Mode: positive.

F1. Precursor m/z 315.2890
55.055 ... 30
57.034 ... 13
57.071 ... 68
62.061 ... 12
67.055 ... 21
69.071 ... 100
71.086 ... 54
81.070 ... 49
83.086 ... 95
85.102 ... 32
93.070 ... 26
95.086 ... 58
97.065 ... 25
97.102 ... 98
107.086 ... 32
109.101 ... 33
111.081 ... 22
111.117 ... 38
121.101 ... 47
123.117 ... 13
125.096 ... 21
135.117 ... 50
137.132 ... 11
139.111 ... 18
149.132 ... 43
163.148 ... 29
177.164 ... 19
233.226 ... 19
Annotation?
Putatively Methyl 12-hydroxyoctadecanoate (C19H38O3, [M+H]+): CCCCCCC(O)CCCCCCCCCCC(=O)OC Chain, branch and double-bond positions are not determined. Compound class: Fatty Acyls. It comes off at 992 s.
Annotated peaks: 163.148 C12H19+ | 149.132 C11H17+ | 139.111 C9H15O+ | 137.132 C10H17+ | 135.117 C10H15+ | 125.096 C8H13O+ | 123.117 C9H15+ | 121.101 C9H13+ | 111.117 C8H15+ | 111.081 C7H11O+ | 109.101 C8H13+ | 107.086 C8H11+ | 97.102 C7H13+ | 97.065 C6H9O+ | 95.086 C7H11+ | 93.070 C7H9+ | 85.102 C6H13+ | 83.086 C6H11+ | 81.070 C6H9+ | 71.086 C5H11+ | 69.071 C5H9+ | 67.055 C5H7+ | 57.071 C4H9+ | 57.034 C3H5O+ | 55.055 C4H7+

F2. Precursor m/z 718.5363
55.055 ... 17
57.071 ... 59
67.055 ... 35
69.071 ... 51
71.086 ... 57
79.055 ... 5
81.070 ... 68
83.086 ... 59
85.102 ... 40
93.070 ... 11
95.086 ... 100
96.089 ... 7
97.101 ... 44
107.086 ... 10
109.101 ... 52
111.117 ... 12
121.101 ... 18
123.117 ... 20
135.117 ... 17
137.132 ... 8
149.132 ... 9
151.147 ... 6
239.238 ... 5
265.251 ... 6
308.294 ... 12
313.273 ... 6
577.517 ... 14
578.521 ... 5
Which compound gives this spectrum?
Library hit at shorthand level: PE 34:1 | C39H76NO8P | [M+H]+. Belongs to phosphatidylethanolamine. It comes off at 999 s.
Annotated peaks: 239.238 C16H31O+ | 149.132 C11H17+ | 137.132 C10H17+ | 135.117 C10H15+ | 123.117 C9H15+ | 121.101 C9H13+ | 111.117 C8H15+ | 109.101 C8H13+ | 107.086 C8H11+ | 97.101 C7H13+ | 95.086 C7H11+ | 93.070 C7H9+ | 85.102 C6H13+ | 83.086 C6H11+ | 81.070 C6H9+ | 79.055 C6H7+ | 71.086 C5H11+ | 69.071 C5H9+ | 67.055 C5H7+ | 57.071 C4H9+ | 55.055 C4H7+

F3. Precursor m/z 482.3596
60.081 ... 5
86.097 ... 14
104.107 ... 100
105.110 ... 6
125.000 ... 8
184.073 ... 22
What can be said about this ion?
LPC O-16:0, C24H52NO6P, [M+H]+ (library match). Belongs to ether lysophosphatidylcholine. It comes off at 999 s.
Annotated peaks: 184.073 C5H15NO4P+ | 125.000 C2H6O4P+ | 104.107 C5H14NO+ | 86.097 C5H12N+ | 60.081 C3H10N+

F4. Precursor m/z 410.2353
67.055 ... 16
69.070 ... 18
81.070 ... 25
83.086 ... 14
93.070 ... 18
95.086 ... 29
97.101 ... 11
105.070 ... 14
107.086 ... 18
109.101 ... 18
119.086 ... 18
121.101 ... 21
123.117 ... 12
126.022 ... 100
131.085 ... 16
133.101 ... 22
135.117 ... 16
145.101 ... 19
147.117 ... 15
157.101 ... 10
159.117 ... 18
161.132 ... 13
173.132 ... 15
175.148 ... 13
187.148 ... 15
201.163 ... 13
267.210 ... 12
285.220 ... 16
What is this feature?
[M+H]+ of C22H35NO4S. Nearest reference: FA 20:5 amide of taurine; the fit is partial. Double-bond position and branching are not determined. (N-acyl amide). It comes off at 1002 s.
Annotated peaks: 187.148 C14H19+ | 175.148 C13H19+ | 173.132 C13H17+ | 161.132 C12H17+ | 159.117 C12H15+ | 157.101 C12H13+ | 147.117 C11H15+ | 145.101 C11H13+ | 135.117 C10H15+ | 133.101 C10H13+ | 131.085 C10H11+ | 126.022 C2H8NO3S+ | 121.101 C9H13+ | 119.086 C9H11+ | 109.101 C8H13+ | 107.086 C8H11+ | 105.070 C8H9+ | 95.086 C7H11+ | 93.070 C7H9+ | 81.070 C6H9+

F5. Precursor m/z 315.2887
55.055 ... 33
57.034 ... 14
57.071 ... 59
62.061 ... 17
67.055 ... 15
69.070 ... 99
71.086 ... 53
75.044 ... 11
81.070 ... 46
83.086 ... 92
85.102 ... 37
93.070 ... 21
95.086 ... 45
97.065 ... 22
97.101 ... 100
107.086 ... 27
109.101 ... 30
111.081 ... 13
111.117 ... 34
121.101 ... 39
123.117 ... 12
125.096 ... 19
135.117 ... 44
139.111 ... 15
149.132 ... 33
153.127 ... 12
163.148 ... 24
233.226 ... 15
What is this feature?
Putatively Methyl 12-hydroxyoctadecanoate (C19H38O3, [M+H]+): CCCCCCC(O)CCCCCCCCCCC(=O)OC Shorthand FA 18:0;O methyl ester. Chain, branch and double-bond positions are not determined. Class: Fatty Acyls. It comes off at 1003 s.
Annotated peaks: 163.148 C12H19+ | 153.127 C10H17O+ | 149.132 C11H17+ | 139.111 C9H15O+ | 135.117 C10H15+ | 125.096 C8H13O+ | 123.117 C9H15+ | 121.101 C9H13+ | 111.117 C8H15+ | 111.081 C7H11O+ | 109.101 C8H13+ | 107.086 C8H11+ | 97.101 C7H13+ | 97.065 C6H9O+ | 95.086 C7H11+ | 93.070 C7H9+ | 85.102 C6H13+ | 83.086 C6H11+ | 81.070 C6H9+ | 71.086 C5H11+ | 69.070 C5H9+ | 67.055 C5H7+ | 57.071 C4H9+ | 57.034 C3H5O+ | 55.055 C4H7+

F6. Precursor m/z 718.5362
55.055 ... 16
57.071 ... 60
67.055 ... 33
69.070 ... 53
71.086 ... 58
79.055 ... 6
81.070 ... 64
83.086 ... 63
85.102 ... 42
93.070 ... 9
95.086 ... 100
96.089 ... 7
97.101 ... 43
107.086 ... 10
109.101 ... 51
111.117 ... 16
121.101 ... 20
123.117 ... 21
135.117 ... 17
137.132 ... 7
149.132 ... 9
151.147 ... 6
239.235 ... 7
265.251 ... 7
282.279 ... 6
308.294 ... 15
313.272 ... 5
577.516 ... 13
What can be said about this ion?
C39H76NO8P, seen as [M+H]+: PE 34:1. Sum composition; the individual chains are not resolved. Class: phosphatidylethanolamine. It comes off at 1011 s.
Annotated peaks: 149.132 C11H17+ | 137.132 C10H17+ | 135.117 C10H15+ | 123.117 C9H15+ | 121.101 C9H13+ | 111.117 C8H15+ | 109.101 C8H13+ | 107.086 C8H11+ | 97.101 C7H13+ | 95.086 C7H11+ | 93.070 C7H9+ | 85.102 C6H13+ | 83.086 C6H11+ | 81.070 C6H9+ | 79.055 C6H7+ | 71.086 C5H11+ | 69.070 C5H9+ | 67.055 C5H7+ | 57.071 C4H9+ | 55.055 C4H7+

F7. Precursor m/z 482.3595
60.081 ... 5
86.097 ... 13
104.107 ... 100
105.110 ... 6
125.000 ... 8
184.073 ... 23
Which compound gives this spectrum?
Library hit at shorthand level: LPC O-16:0 | C24H52NO6P | [M+H]+. Compound class: ether lysophosphatidylcholine. It comes off at 1012 s.
Annotated peaks: 184.073 C5H15NO4P+ | 125.000 C2H6O4P+ | 104.107 C5H14NO+ | 86.097 C5H12N+ | 60.081 C3H10N+

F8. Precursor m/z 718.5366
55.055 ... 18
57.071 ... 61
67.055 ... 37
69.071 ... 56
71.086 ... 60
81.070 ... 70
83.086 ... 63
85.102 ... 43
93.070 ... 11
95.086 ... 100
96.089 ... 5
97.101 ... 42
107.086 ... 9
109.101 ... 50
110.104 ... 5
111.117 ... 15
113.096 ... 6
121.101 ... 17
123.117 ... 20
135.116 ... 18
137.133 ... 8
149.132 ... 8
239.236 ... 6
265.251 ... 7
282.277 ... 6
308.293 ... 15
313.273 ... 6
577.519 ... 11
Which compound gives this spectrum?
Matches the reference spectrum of PE 34:1: C39H76NO8P, ion [M+H]+. (phosphatidylethanolamine). It comes off at 1023 s.
Annotated peaks: 577.519 C37H69O4+ | 149.132 C11H17+ | 137.133 C10H17+ | 135.116 C10H15+ | 123.117 C9H15+ | 121.101 C9H13+ | 113.096 C7H13O+ | 111.117 C8H15+ | 109.101 C8H13+ | 107.086 C8H11+ | 97.101 C7H13+ | 95.086 C7H11+ | 93.070 C7H9+ | 85.102 C6H13+ | 83.086 C6H11+ | 81.070 C6H9+ | 71.086 C5H11+ | 69.071 C5H9+ | 67.055 C5H7+ | 57.071 C4H9+ | 55.055 C4H7+

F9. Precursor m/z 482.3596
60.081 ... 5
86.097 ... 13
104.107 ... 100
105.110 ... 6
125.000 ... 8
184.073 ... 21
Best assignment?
LPC O-16:0, C24H52NO6P, [M+H]+ (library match). (ether lysophosphatidylcholine). It comes off at 1023 s.
Annotated peaks: 184.073 C5H15NO4P+ | 125.000 C2H6O4P+ | 104.107 C5H14NO+ | 86.097 C5H12N+ | 60.081 C3H10N+

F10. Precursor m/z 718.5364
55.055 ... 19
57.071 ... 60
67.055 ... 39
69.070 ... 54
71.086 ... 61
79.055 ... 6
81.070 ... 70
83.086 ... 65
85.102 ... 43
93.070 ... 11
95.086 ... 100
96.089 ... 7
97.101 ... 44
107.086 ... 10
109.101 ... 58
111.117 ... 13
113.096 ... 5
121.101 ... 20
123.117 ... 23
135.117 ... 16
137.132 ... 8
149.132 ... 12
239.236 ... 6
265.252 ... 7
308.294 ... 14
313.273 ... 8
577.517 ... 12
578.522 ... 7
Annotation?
C39H76NO8P, seen as [M+H]+: PE 34:1. Only the total of carbons and double bonds is known. Belongs to phosphatidylethanolamine. It comes off at 1035 s.
Annotated peaks: 265.252 C18H33O+ | 149.132 C11H17+ | 137.132 C10H17+ | 135.117 C10H15+ | 123.117 C9H15+ | 121.101 C9H13+ | 113.096 C7H13O+ | 111.117 C8H15+ | 109.101 C8H13+ | 107.086 C8H11+ | 97.101 C7H13+ | 95.086 C7H11+ | 93.070 C7H9+ | 85.102 C6H13+ | 83.086 C6H11+ | 81.070 C6H9+ | 79.055 C6H7+ | 71.086 C5H11+ | 69.070 C5H9+ | 67.055 C5H7+ | 57.071 C4H9+ | 55.055 C4H7+

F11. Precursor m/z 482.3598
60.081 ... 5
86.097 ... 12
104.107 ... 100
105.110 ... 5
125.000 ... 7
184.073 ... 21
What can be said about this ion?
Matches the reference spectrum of LPC O-16:0: C24H52NO6P, ion [M+H]+. Belongs to ether lysophosphatidylcholine. It comes off at 1035 s.
Annotated peaks: 184.073 C5H15NO4P+ | 125.000 C2H6O4P+ | 104.107 C5H14NO+ | 86.097 C5H12N+ | 60.081 C3H10N+

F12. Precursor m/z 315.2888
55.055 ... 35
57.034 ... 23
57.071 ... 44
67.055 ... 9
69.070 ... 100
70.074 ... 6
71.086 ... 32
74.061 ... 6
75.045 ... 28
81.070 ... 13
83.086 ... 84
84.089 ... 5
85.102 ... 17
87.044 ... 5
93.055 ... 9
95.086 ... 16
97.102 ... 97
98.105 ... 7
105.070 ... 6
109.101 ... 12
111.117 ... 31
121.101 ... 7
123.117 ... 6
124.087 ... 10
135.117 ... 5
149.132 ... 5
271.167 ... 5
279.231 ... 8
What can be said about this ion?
[M+H]+ of C19H38O3. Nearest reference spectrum Methyl 12-hydroxyoctadecanoate, CCCCCCC(O)CCCCCCCCCCC(=O)OC; the fit is partial, so an isomer is as likely. Shorthand FA 18:0;O methyl ester. Branching and double-bond position are not determined by this spectrum. (Lipids and lipid-like molecules / Fatty Acyls). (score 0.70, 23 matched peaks). It comes off at 1043 s.
Annotated peaks: 135.117 C10H15+ | 123.117 C9H15+ | 121.101 C9H13+ | 111.117 C8H15+ | 109.101 C8H13+ | 97.102 C7H13+ | 95.086 C7H11+ | 85.102 C6H13+ | 83.086 C6H11+ | 81.070 C6H9+ | 71.086 C5H11+ | 69.070 C5H9+ | 67.055 C5H7+ | 57.071 C4H9+ | 57.034 C3H5O+ | 55.055 C4H7+

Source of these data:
Organism or sample type: Nostoc punctiforme
Mass spectrometer: Q Exactive
Preparation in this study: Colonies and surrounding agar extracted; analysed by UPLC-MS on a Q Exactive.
Sample: strain: ATCC 29133 (PCC 73102); genotype: wild type; medium: BG11 agar (with nitrogen); extract: colony and surrounding agar
Data set: Nostoc punctiforme ATCC 29133
